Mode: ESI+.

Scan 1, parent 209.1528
[93.065,151]
[99.047,195]
[127.075,843] C7H11O2+
[149.128,47]
[153.092,267]
[154.097,110]
[154.871,41]
[163.150,206]
[191.144,308] C13H19O+
[193.087,163]
[209.153,1000] C13H21O2+ (precursor)
Interpretation: The ion is C13H21O2+. Confidence 0.93. RT 157 s.

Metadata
Instrument: maXis
Run details: run type: blank
Project: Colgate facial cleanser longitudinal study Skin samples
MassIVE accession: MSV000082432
